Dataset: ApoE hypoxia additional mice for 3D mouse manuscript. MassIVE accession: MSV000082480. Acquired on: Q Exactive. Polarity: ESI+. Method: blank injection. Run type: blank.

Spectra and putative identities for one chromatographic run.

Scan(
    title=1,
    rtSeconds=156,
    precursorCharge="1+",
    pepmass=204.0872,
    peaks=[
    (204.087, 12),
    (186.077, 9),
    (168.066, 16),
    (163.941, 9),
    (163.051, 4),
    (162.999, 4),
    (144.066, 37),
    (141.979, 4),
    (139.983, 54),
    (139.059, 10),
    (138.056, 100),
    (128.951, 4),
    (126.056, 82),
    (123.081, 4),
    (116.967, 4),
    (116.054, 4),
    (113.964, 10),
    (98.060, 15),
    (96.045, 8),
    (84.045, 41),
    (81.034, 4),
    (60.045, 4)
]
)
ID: Putatively N-acetylglucosamine (C8H15NO6, [M+H-H2O]+): CC(=O)NC1C(O)OC(CO)C(O)C1O

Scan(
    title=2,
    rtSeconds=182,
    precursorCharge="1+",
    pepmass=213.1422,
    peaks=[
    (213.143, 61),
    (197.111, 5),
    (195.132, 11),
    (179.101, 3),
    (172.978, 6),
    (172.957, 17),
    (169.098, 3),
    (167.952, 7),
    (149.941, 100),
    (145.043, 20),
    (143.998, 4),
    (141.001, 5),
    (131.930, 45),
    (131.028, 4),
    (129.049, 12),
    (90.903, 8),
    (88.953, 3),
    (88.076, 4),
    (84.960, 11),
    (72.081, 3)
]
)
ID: No annotation.

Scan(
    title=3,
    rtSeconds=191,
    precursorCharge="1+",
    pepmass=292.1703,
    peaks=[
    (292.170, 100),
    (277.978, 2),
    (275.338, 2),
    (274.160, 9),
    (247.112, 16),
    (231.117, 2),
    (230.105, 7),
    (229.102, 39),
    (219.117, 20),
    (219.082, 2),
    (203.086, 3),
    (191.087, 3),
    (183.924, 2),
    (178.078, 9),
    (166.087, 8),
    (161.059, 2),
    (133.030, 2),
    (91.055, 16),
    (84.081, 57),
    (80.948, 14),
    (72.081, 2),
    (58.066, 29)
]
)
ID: Peaks explained: 229.102 C18H13+, 84.081 C5H10N+. Ion C20H22NO+, likely [M+H]+ of C20H21NO; structure open. Confidence 0.89.
Structure candidates for C20H21NO [M+H]+, most likely first: CN(C)CCC=C1c2ccccc2C2OC2c2ccccc21 24%; CN(C)CCC=C1c2ccccc2CC(=O)c2ccccc21 (in silico) 14%; not listed 62%

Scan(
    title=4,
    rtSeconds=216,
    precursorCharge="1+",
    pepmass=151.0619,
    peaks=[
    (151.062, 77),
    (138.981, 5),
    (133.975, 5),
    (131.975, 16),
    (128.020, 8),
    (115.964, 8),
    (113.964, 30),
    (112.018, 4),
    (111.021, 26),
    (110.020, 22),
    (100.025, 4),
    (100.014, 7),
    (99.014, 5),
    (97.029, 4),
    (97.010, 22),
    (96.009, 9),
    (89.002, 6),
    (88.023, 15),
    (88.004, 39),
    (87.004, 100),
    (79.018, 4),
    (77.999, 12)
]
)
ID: Not annotated.

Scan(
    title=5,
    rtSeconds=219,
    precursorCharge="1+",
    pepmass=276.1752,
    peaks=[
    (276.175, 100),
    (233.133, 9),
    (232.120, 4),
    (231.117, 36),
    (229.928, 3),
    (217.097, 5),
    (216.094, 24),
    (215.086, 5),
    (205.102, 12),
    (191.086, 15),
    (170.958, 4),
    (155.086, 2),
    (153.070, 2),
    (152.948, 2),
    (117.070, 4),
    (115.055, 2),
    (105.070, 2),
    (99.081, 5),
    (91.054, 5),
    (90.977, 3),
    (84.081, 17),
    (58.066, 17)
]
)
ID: Ion C20H22N+, likely [M+H]+ of C20H21N; structure open. Confidence 0.97.
Structure candidates for C20H21N [M+H]+, most likely first: cyclobenzaprine, CN(C)CCC=C1c2ccccc2C=Cc2ccccc21 46%; CN(C)CCC=C1C=c2ccccc2=Cc2ccccc21 6%; not listed 48%

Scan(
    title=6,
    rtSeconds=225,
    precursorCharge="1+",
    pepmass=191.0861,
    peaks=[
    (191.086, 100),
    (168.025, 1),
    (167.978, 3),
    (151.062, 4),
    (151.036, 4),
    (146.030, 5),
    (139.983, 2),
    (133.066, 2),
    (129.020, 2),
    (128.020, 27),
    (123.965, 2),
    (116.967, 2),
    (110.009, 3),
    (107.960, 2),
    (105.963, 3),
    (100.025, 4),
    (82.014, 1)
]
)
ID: Unknown.

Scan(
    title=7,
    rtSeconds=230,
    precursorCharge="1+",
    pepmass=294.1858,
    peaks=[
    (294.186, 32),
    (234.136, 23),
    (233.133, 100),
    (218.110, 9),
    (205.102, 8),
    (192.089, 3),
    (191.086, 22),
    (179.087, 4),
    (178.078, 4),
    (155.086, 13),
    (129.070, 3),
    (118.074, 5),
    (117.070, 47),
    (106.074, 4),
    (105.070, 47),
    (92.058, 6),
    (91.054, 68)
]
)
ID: Assigned ions: 233.133 C18H17+, 191.086 C15H11+, 155.086 C12H11+, 117.070 C9H9+, 105.070 C8H9+, 91.054 C7H7+. Composition C20H24NO+; not identified further. Likely class: Dibenzocycloheptenes. Confidence 1.00.

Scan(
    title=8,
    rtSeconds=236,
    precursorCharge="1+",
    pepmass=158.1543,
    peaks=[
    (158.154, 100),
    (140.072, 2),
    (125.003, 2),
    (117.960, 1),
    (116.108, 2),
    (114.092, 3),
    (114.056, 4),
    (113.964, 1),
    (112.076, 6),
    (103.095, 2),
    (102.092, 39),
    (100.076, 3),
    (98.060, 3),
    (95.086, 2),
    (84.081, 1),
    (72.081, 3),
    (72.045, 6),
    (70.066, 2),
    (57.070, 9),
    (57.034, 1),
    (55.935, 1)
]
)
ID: Ion C9H20NO+, likely [M+H]+ of C9H19NO; structure open. Confidence 0.94.
Structure candidates for C9H19NO [M+H]+, most likely first: N,N-dibutylformamide, CCCCN(C=O)CCCC 12%; N-(2-methylpropyl)pentanamide, CCCCC(=O)NCC(C)C 4%; not listed 84%

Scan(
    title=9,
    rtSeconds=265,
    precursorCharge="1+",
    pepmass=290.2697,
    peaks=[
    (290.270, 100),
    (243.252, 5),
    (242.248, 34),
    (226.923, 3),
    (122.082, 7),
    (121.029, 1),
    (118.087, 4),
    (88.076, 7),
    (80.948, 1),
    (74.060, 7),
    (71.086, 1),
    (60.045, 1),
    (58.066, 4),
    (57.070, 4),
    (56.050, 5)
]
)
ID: Fragments: 242.248 C15H32NO+, 122.082 C4H12NO3+, 88.076 C4H10NO+, 74.060 C3H8NO+. Composition C16H36NO3+; not identified further. Confidence 0.99.

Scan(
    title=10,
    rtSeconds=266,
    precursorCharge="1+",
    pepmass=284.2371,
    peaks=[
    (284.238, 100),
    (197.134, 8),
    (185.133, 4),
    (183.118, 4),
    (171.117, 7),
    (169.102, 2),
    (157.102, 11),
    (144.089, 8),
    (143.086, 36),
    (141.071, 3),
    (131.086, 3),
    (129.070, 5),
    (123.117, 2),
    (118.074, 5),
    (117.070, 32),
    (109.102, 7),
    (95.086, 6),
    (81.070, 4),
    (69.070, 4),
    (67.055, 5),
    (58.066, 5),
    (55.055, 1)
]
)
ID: Main product ions: 197.134 C15H17+, 171.117 C13H15+, 157.102 C12H13+, 143.086 C11H11+, 117.070 C9H9+, 109.102 C8H13+. Ion C20H30N+, likely [M+H]+ of C20H29N; structure open. Confidence 0.90.
Structure candidates for C20H29N [M+H]+, most likely first: CN(C)CCC=C1c2ccccc2CCC2CCCCC12 28%; not listed 72%

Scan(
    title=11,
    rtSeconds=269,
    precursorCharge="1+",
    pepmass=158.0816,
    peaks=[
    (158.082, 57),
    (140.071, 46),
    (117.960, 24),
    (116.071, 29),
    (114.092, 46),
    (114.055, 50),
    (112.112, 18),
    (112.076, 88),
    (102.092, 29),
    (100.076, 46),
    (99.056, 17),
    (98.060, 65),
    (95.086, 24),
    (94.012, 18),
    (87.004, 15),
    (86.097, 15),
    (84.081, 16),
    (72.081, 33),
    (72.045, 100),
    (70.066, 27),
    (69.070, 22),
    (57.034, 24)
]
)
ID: Ion C7H12NO3+, likely [M+H]+ of C7H11NO3; structure open. Confidence 0.95.
Structure candidates for C7H11NO3 [M+H]+, most likely first: 2-[[(E)-pent-2-enoyl]amino]acetic acid, CCC=CC(=O)NCC(=O)O (in silico) 12%; N,N-bis(2-oxopropyl)formamide, CC(=O)CN(C=O)CC(C)=O 7%; not listed 81%

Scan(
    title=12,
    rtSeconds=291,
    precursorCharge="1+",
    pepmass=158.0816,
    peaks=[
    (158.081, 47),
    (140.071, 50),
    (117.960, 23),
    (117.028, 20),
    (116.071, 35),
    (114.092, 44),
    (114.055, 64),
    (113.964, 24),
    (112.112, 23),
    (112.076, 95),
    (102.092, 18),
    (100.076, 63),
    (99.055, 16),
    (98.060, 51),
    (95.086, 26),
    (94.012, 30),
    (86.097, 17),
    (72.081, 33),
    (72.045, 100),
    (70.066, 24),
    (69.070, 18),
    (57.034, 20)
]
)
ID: Ion C7H12NO3+, likely [M+H]+ of C7H11NO3; structure open. Confidence 0.95.
Structure candidates for C7H11NO3 [M+H]+, most likely first: 2-[[(E)-pent-2-enoyl]amino]acetic acid, CCC=CC(=O)NCC(=O)O (in silico) 12%; N,N-bis(2-oxopropyl)formamide, CC(=O)CN(C=O)CC(C)=O 7%; not listed 81%

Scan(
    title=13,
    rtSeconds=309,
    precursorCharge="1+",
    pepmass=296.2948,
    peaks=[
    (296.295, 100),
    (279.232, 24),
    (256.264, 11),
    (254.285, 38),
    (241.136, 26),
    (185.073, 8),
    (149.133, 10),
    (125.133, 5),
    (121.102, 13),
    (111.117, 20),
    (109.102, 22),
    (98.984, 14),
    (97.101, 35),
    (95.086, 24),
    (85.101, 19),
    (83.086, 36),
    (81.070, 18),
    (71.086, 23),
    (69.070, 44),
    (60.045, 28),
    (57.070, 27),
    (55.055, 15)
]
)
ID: Composition C19H38NO+; not identified further. Confidence 0.98.

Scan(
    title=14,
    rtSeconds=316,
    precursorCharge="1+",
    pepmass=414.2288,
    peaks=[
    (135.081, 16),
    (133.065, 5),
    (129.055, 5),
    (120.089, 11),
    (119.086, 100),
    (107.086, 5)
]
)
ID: Ion C24H32NO5+, likely [M+NH4]+ of C24H28O5; structure open. Confidence 0.94.

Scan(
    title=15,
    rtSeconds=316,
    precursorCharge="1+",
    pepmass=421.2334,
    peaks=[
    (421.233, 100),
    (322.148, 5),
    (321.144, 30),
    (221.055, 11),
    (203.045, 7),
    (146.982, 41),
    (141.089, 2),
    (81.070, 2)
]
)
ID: Ion C18H39NaO7P+, likely [M+Na]+ of C18H39O7P; structure open. Confidence 0.99.
Structure candidates for C18H39O7P [M+Na]+, most likely first: Tri(butoxyethyl)phosphate, CCCCOCCOP(=O)(OCCOCCCC)OCCOCCCC 17%; not listed 83%

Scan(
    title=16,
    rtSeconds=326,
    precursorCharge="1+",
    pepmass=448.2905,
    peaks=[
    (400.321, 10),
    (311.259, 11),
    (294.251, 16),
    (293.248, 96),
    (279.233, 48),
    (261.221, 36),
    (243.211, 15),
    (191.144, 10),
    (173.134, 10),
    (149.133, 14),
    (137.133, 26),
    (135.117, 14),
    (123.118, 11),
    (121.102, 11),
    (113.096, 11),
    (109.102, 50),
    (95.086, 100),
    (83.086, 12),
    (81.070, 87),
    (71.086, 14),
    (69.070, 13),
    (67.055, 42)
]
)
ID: Peaks explained: 293.248 C19H33O2+, 279.233 C18H31O2+, 109.102 C8H13+, 95.086 C7H11+, 81.070 C6H9+, 67.055 C5H7+. Ion C22H42NO8+, likely [M+NH4]+ of C22H38O8; structure open. Confidence 0.91.

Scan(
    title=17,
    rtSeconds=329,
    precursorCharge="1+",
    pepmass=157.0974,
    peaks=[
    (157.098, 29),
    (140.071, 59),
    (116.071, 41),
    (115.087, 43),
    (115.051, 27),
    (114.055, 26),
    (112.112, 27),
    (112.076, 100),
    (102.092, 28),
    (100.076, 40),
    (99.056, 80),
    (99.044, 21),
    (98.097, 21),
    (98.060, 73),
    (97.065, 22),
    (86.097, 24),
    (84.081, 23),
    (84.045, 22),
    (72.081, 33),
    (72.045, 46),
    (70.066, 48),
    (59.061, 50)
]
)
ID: Peaks explained: 140.071 C7H10NO2+, 112.076 C6H10NO+, 99.056 C4H7N2O+, 98.060 C5H8NO+. Composition C7H13N2O2+; not identified further. Confidence 0.99.

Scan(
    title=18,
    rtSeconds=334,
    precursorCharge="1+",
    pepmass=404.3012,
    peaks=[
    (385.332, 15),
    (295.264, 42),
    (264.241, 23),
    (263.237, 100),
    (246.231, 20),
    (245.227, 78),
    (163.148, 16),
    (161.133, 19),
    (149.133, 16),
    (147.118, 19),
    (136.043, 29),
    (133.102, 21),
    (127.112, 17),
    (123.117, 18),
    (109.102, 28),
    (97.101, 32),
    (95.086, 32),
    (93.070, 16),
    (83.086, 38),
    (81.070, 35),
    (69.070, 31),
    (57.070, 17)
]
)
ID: Ion C21H42NO6+, likely [M+NH4]+ of C21H38O6; structure open. Confidence 0.93.

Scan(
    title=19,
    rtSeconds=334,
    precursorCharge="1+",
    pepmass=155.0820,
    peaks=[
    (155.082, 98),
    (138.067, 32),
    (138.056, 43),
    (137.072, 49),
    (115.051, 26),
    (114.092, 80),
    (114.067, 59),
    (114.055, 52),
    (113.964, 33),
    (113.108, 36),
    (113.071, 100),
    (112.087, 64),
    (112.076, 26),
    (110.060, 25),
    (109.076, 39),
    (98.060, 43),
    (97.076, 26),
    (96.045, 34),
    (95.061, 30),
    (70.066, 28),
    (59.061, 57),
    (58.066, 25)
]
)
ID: Fragment formulas: 137.072 C7H9N2O+, 114.055 C5H8NO2+, 113.071 C5H9N2O+, 59.061 C2H7N2+. Composition C7H11N2O2+; not identified further. Confidence 0.99.

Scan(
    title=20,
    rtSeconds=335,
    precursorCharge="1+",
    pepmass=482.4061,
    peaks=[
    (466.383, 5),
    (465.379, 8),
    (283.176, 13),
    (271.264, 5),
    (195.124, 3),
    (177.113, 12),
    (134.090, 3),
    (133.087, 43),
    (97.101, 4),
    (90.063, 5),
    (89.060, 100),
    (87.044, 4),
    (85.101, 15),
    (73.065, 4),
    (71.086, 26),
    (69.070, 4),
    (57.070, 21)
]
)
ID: Ion C25H56NO7+, likely [M+NH4]+ of C25H52O7; structure open. Confidence 1.00.
Structure candidates for C25H52O7 [M+NH4]+, most likely first: CCCCCCCCCCCCCOCCOCCOCCOCCOCCOCCO 30%; CC(C)CCCCCCCCCCOCCOCCOCCOCCOCCOCCO 11%; not listed 59%
